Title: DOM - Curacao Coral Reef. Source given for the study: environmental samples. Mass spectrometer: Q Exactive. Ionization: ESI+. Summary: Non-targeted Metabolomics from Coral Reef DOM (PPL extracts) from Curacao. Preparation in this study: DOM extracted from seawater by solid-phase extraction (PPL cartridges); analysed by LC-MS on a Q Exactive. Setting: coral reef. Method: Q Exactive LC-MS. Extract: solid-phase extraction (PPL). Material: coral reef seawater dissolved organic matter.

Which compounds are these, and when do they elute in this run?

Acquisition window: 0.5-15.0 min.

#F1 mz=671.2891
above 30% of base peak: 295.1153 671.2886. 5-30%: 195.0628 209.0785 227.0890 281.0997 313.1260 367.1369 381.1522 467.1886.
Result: Likely formula C30H48O15 ([M+Na]+, ion C30H48NaO15+). Likely class: Carboxylic acids and derivatives. Retention 9.6 min.
Fragment ions: 671.2886 precursor; 467.1886 C21H32NaO10+; 381.1522 C17H26NaO8+; 367.1369 C16H24NaO8+; 313.1260 C13H22NaO7+; 295.1153 C13H20NaO6+; 281.0997 C12H18NaO6+; 227.0890 C9H16NaO5+; 209.0785 C9H14NaO4+; 195.0628 C8H12NaO4+

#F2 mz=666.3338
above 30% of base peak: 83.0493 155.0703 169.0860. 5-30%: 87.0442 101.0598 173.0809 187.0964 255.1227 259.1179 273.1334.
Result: Likely formula C30H48O15 ([M+NH4]+, ion C30H52NO15+). Likely class: Carboxylic acids and derivatives. Retention 9.6 min.
Fragment ions: 273.1334 C13H21O6+; 259.1179 C12H19O6+; 255.1227 C13H19O5+; 187.0964 C9H15O4+; 173.0809 C8H13O4+; 169.0860 C9H13O3+; 155.0703 C8H11O3+; 101.0598 C5H9O2+; 87.0442 C4H7O2+; 83.0493 C5H7O+

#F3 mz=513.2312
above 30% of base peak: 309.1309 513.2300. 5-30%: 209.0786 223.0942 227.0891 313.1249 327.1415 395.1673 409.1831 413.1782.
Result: Likely formula C23H38O11 ([M+Na]+, ion C23H38NaO11+). Retention 9.0 min.
Fragment ions: 513.2300 precursor; 413.1782 C18H30NaO9+ (loss of C5H8O2); 409.1831 C19H30NaO8+ (loss of C4H8O3); 395.1673 C18H28NaO8+ (loss of C5H10O3); 327.1415 C14H24NaO7+ (loss of C9H14O4); 313.1249 C13H22NaO7+; 309.1309 C14H22NaO6+; 227.0891 C9H16NaO5+; 223.0942 C10H16NaO4+; 209.0786 C9H14NaO4+

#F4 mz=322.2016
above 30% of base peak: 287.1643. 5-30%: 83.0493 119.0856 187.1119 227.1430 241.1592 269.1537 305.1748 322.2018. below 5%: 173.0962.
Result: Level 3: related to the [M+NH4]+ ion of Psilostachyin B, C=C1C(=O)OC2C1CCC(C)=C1CCC(=O)OC12C, with +C3H6 (+42.0470 Da). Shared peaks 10, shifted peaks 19. Likely C18H24O4, observed as [M+NH4]+. The scaffold is a hypothesis. Retention 8.5 min.
Fragment ions: 322.2018 precursor; 305.1748 C18H25O4+ (loss of NH3); 287.1643 C18H23O3+ (loss of H2O + NH3); 269.1537 C18H21O2+ (loss of 2 H2O + NH3); 241.1592 C17H21O+ (loss of CH7NO3); 227.1430 C16H19O+ (loss of C2H9NO3); 187.1119 C13H15O+ (loss of C5H13NO3); 119.0856 C9H11+

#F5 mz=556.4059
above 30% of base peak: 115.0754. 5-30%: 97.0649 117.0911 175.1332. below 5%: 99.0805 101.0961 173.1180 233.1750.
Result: Likely formula C27H54O10 ([M+NH4]+, ion C27H58NO10+). Retention 8.8 min.
Fragment ions: 175.1332 C9H19O3+; 117.0911 C6H13O2+; 115.0754 C6H11O2+; 97.0649 C6H9O+

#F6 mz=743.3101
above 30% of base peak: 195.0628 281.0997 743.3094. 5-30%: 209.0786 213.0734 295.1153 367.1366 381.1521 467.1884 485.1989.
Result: Likely formula C33H52O17 ([M+Na]+, ion C33H52NaO17+). Likely class: Carboxylic acids and derivatives. Retention 9.6 min.
Ranked candidates for C33H52O17 [M+Na]+: COC(=O)CC(C)OC(=O)CC(C)OC(=O)CC(C)OC(=O)CC(C)OC(=O)CC(C)OC(=O)CC(C)OC(=O)CC(C)OC(=O)CC(C)O (in silico) (0.16); other (0.84)
Fragment ions: 743.3094 precursor; 485.1989 C21H34NaO11+; 467.1884 C21H32NaO10+; 381.1521 C17H26NaO8+; 367.1366 C16H24NaO8+; 295.1153 C13H20NaO6+; 281.0997 C12H18NaO6+; 213.0734 C8H14NaO5+; 209.0786 C9H14NaO4+; 195.0628 C8H12NaO4+

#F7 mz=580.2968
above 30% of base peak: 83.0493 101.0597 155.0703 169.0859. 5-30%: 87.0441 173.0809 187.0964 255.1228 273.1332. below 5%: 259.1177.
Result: Likely formula C26H42O13 ([M+NH4]+, ion C26H46NO13+). Likely class: Carboxylic acids and derivatives. Retention 9.2 min.
Fragment ions: 273.1332 C13H21O6+; 259.1177 C12H19O6+; 255.1228 C13H19O5+; 187.0964 C9H15O4+; 173.0809 C8H13O4+; 169.0859 C9H13O3+; 155.0703 C8H11O3+; 101.0597 C5H9O2+; 87.0441 C4H7O2+; 83.0493 C5H7O+

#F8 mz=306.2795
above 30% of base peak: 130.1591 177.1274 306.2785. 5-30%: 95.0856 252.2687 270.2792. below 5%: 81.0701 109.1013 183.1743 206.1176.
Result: Likely formula C20H35NO ([M+H]+, ion C20H36NO+). Likely class: Benzene and substituted derivatives. Retention 9.5 min.
Ranked candidates for C20H35NO [M+H]+: 2-tert-butyl-6-[(dibutylamino)methyl]-4-methylphenol, CCCCN(CCCC)Cc1cc(C)cc(C(C)(C)C)c1O (0.34); 2-tert-butyl-4-[(dibutylamino)methyl]-6-methylphenol, CCCCN(CCCC)Cc1cc(C)c(O)c(C(C)(C)C)c1 (0.04); other (0.62)
Fragment ions: 306.2785 precursor; 252.2687 C17H34N+ (loss of C3H2O); 183.1743 C12H23O+ (loss of C8H13N); 177.1274 C12H17O+ (loss of C8H19N); 130.1591 C8H20N+ (loss of C12H16O); 109.1013 C8H13+ (loss of C12H23NO); 95.0856 C7H11+; 81.0701 C6H9+

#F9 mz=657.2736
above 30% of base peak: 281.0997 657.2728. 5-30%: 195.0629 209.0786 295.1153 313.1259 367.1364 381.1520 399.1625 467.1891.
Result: Likely formula C29H46O15 ([M+Na]+, ion C29H46NaO15+). Likely class: Carboxylic acids and derivatives. Retention 9.3 min.
Fragment ions: 657.2728 precursor; 467.1891 C21H32NaO10+ (loss of C8H14O5); 399.1625 C17H28NaO9+; 381.1520 C17H26NaO8+; 367.1364 C16H24NaO8+; 313.1259 C13H22NaO7+; 295.1153 C13H20NaO6+; 281.0997 C12H18NaO6+; 209.0786 C9H14NaO4+; 195.0629 C8H12NaO4+

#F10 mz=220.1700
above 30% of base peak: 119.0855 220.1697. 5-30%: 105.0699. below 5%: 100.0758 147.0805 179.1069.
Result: Likely formula C14H21NO ([M+H]+, ion C14H22NO+). Retention 9.2 min.
Fragment ions: 220.1697 precursor; 147.0805 C10H11O+ (loss of C4H11N); 119.0855 C9H11+ (loss of C5H11NO); 105.0699 C8H9+ (loss of C6H13NO); 100.0758 C5H10NO+ (loss of C9H12)

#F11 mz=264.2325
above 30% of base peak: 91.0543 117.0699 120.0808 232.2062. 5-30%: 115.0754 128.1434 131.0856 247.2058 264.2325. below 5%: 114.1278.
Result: Likely formula C17H29NO ([M+H]+, ion C17H30NO+). Likely class: Benzene and substituted derivatives. Retention 8.7 min.
Fragment ions: 264.2325 precursor; 247.2058 C17H27O+ (loss of NH3); 232.2062 C16H26N+ (loss of CH4O); 131.0856 C10H11+ (loss of C7H19NO); 128.1434 C8H18N+ (loss of C9H12O); 120.0808 C8H10N+ (loss of C9H20O); 117.0699 C9H9+ (loss of C8H21NO); 114.1278 C7H16N+ (loss of C10H14O); 91.0543 C7H7+ (loss of C10H23NO)

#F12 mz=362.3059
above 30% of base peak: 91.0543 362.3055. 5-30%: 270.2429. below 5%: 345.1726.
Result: Composition C23H40NO2+; not identified further. Retention 8.8 min.
Fragment ions: 362.3055 precursor; 270.2429 C16H32NO2+ (loss of C7H8); 91.0543 C7H7+

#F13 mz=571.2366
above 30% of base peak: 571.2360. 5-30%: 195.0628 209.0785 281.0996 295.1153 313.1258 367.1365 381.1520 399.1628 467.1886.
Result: Likely formula C25H40O13 ([M+Na]+, ion C25H40NaO13+). Retention 8.6 min.
Ranked candidates for C25H40O13 [M+Na]+: COC(=O)CC(C)OC(=O)CC(C)OC(=O)CC(C)OC(=O)CC(C)OC(=O)CC(C)OC(=O)CC(C)O (in silico) (0.08); CCC(O)C(=O)OC(CC)C(=O)OC(CC)C(=O)OC(CC)C(=O)OC(CC)C(=O)OC(CC)C(=O)OC (0.05); other (0.87)
Fragment ions: 571.2360 precursor; 467.1886 C21H32NaO10+ (loss of C4H8O3); 399.1628 C17H28NaO9+ (loss of C8H12O4); 381.1520 C17H26NaO8+ (loss of C8H14O5); 367.1365 C16H24NaO8+; 313.1258 C13H22NaO7+; 295.1153 C13H20NaO6+; 281.0996 C12H18NaO6+; 209.0785 C9H14NaO4+; 195.0628 C8H12NaO4+

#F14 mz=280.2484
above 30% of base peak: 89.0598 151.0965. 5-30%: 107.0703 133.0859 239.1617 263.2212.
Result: Likely formula C14H30O4 ([M+NH4]+, ion C14H34NO4+). Retention 9.5 min.
Ranked candidates for C14H30O4 [M+NH4]+: 2-[2-(2-octoxyethoxy)ethoxy]ethanol, CCCCCCCCOCCOCCOCCO (0.43); other (0.57)
Fragment ions: 263.2212 C14H31O4+ (loss of NH3); 151.0965 C6H15O4+ (loss of C8H19N); 107.0703 C4H11O3+ (loss of C10H23NO)

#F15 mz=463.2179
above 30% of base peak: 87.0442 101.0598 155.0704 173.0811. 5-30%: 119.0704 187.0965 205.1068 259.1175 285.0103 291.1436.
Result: Likely formula C21H34O11 ([M+H]+, ion C21H35O11+). Retention 8.5 min.
Fragment ions: 291.1436 C13H23O7+ (loss of C8H12O4); 259.1175 C12H19O6+; 205.1068 C9H17O5+; 187.0965 C9H15O4+; 173.0811 C8H13O4+; 155.0704 C8H11O3+; 119.0704 C5H11O3+; 101.0598 C5H9O2+; 87.0442 C4H7O2+

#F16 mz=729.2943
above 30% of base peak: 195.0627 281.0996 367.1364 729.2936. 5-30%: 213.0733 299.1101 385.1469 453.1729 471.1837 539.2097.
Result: Likely formula C32H50O17 ([M+Na]+, ion C32H50NaO17+). Likely class: Carboxylic acids and derivatives. Retention 9.4 min.
Ranked candidates for C32H50O17 [M+Na]+: CC(O)CC(=O)OC(C)CC(=O)OC(C)CC(=O)OC(C)CC(=O)OC(C)CC(=O)OC(C)CC(=O)OC(C)CC(=O)OC(C)CC(=O)O (in silico) (0.23); other (0.77)
Fragment ions: 729.2936 precursor; 539.2097 C24H36NaO12+ (loss of C8H14O5); 471.1837 C20H32NaO11+; 453.1729 C20H30NaO10+; 385.1469 C16H26NaO9+; 367.1364 C16H24NaO8+; 299.1101 C12H20NaO7+; 281.0996 C12H18NaO6+; 213.0733 C8H14NaO5+; 195.0627 C8H12NaO4+

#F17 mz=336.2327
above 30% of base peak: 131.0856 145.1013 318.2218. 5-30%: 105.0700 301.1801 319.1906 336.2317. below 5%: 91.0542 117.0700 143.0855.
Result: Likely formula C23H29NO ([M+H]+, ion C23H30NO+). Retention 8.8 min.
Fragment ions: 336.2317 precursor; 318.2218 C23H28N+ (loss of H2O); 145.1013 C11H13+ (loss of C12H17NO); 143.0855 C11H11+ (loss of C12H19NO); 131.0856 C10H11+; 117.0700 C9H9+; 105.0700 C8H9+; 91.0542 C7H7+

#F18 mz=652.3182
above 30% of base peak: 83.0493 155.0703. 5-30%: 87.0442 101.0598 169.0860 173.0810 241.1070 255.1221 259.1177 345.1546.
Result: Likely formula C29H46O15 ([M+NH4]+, ion C29H50NO15+). Likely class: Carboxylic acids and derivatives. Retention 9.3 min.
Fragment ions: 345.1546 C16H25O8+; 259.1177 C12H19O6+; 255.1221 C13H19O5+; 241.1070 C12H17O5+; 173.0810 C8H13O4+; 169.0860 C9H13O3+; 155.0703 C8H11O3+; 101.0598 C5H9O2+; 87.0442 C4H7O2+; 83.0493 C5H7O+

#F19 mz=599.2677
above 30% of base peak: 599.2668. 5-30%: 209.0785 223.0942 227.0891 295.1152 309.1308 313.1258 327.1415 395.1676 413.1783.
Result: Likely formula C27H44O13 ([M+Na]+, ion C27H44NaO13+). Another ion of the same compound would help confirm this. Retention 9.5 min.
Fragment ions: 599.2668 precursor; 413.1783 C18H30NaO9+ (loss of C9H14O4); 395.1676 C18H28NaO8+; 327.1415 C14H24NaO7+; 313.1258 C13H22NaO7+; 309.1308 C14H22NaO6+; 295.1152 C13H20NaO6+; 227.0891 C9H16NaO5+; 223.0942 C10H16NaO4+; 209.0785 C9H14NaO4+

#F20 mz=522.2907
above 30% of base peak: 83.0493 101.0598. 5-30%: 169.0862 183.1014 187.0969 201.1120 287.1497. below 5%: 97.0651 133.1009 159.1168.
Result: Likely formula C24H40O11 ([M+NH4]+, ion C24H44NO11+). Likely class: Carboxylic acids and derivatives. Retention 9.5 min.
Fragment ions: 287.1497 C14H23O6+; 201.1120 C10H17O4+; 187.0969 C9H15O4+; 183.1014 C10H15O3+; 169.0862 C9H13O3+; 133.1009 C10H13+; 101.0598 C5H9O2+; 97.0651 C6H9O+; 83.0493 C5H7O+

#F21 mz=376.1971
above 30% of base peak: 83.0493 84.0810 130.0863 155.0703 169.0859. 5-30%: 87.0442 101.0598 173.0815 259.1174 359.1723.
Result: Composition C17H30NO8+; not identified further. Likely class: Carboxylic acids and derivatives. Retention 9.1 min.
Fragment ions: 259.1174 C12H19O6+ (loss of C5H11NO2); 173.0815 C8H13O4+; 169.0859 C9H13O3+; 155.0703 C8H11O3+; 101.0598 C5H9O2+; 87.0442 C4H7O2+; 83.0493 C5H7O+

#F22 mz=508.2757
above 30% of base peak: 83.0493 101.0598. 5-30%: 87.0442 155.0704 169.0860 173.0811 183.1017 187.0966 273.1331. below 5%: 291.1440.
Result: Likely formula C23H38O11 ([M+NH4]+, ion C23H42NO11+). Likely class: Carboxylic acids and derivatives. Retention 9.1 min.
Fragment ions: 291.1440 C13H23O7+; 273.1331 C13H21O6+; 187.0966 C9H15O4+; 183.1017 C10H15O3+; 173.0811 C8H13O4+; 169.0860 C9H13O3+; 155.0704 C8H11O3+; 101.0598 C5H9O2+; 87.0442 C4H7O2+; 83.0493 C5H7O+

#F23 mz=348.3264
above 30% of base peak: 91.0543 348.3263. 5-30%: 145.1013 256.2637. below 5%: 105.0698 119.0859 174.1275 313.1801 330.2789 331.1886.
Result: Composition C23H42NO+; not identified further. Likely class: Benzene and substituted derivatives. Retention 8.9 min.
Fragment ions: 348.3263 precursor; 256.2637 C16H34NO+ (loss of C7H8); 174.1275 C12H16N+ (loss of C11H26O); 145.1013 C11H13+; 119.0859 C9H11+; 105.0698 C8H9+; 91.0543 C7H7+

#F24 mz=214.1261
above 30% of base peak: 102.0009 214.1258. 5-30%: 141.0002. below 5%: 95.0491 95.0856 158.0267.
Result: Octhilinone, CCCCCCCCn1sccc1=O; C11H19NOS, [M+H]+. No standard was run. Retention 9.5 min.
Ranked candidates for C11H19NOS [M+H]+: Octhilinone, CCCCCCCCn1sccc1=O (0.92); other (0.08)
Fragment ions: 214.1258 precursor; 102.0009 C3H4NOS+ (loss of C8H16); 95.0856 C7H11+ (loss of C4H9NOS)

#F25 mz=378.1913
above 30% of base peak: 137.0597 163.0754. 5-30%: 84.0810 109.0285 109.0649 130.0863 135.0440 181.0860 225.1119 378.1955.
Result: Composition C20H28NO6+; not identified further. Retention 9.2 min.
Fragment ions: 378.1955 precursor; 225.1119 C12H17O4+ (loss of C8H11NO2); 181.0860 C10H13O3+ (loss of C10H15NO3); 163.0754 C10H11O2+; 137.0597 C8H9O2+; 135.0440 C8H7O2+; 109.0649 C7H9O+; 109.0285 C6H5O2+

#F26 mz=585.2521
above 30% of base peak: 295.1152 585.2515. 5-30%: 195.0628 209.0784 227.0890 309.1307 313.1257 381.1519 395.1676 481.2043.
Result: Likely formula C26H42O13 ([M+Na]+, ion C26H42NaO13+). Retention 9.2 min.
Fragment ions: 585.2515 precursor; 481.2043 C22H34NaO10+ (loss of C4H8O3); 395.1676 C18H28NaO8+ (loss of C8H14O5); 381.1519 C17H26NaO8+; 313.1257 C13H22NaO7+; 309.1307 C14H22NaO6+; 295.1152 C13H20NaO6+; 227.0890 C9H16NaO5+; 209.0784 C9H14NaO4+; 195.0628 C8H12NaO4+

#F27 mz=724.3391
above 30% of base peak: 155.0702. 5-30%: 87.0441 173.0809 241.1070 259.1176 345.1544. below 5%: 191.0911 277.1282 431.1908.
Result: Likely formula C32H50O17 ([M+NH4]+, ion C32H54NO17+). Likely class: Carboxylic acids and derivatives. Retention 9.4 min.
Ranked candidates for C32H50O17 [M+NH4]+: CC(O)CC(=O)OC(C)CC(=O)OC(C)CC(=O)OC(C)CC(=O)OC(C)CC(=O)OC(C)CC(=O)OC(C)CC(=O)OC(C)CC(=O)O (in silico) (0.24); other (0.76)
Fragment ions: 345.1544 C16H25O8+; 277.1282 C12H21O7+; 259.1176 C12H19O6+; 241.1070 C12H17O5+; 191.0911 C8H15O5+; 173.0809 C8H13O4+; 155.0702 C8H11O3+; 87.0441 C4H7O2+

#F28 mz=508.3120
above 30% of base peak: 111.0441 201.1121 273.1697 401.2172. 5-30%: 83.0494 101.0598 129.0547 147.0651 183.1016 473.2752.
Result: Likely formula C24H42O10 ([M+NH4]+, ion C24H46NO10+). Retention 8.8 min.
Ranked candidates for C24H42O10 [M+NH4]+: O=C(CCCCC(=O)OCCCCOC(=O)CCCCC(=O)OCCCCO)OCCCCO (0.40); other (0.60)
Fragment ions: 473.2752 C24H41O9+ (loss of H2O + NH3); 273.1697 C14H25O5+; 201.1121 C10H17O4+; 183.1016 C10H15O3+; 147.0651 C6H11O4+; 129.0547 C6H9O3+; 111.0441 C6H7O2+; 101.0598 C5H9O2+; 83.0494 C5H7O+

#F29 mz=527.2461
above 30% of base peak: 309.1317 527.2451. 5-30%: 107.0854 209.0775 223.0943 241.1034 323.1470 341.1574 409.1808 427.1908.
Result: Likely formula C24H40O11 ([M+Na]+, ion C24H40NaO11+). Retention 9.5 min.
Fragment ions: 527.2451 precursor; 341.1574 C15H26NaO7+ (loss of C9H14O4); 323.1470 C15H24NaO6+; 309.1317 C14H22NaO6+; 223.0943 C10H16NaO4+; 107.0854 C8H11+
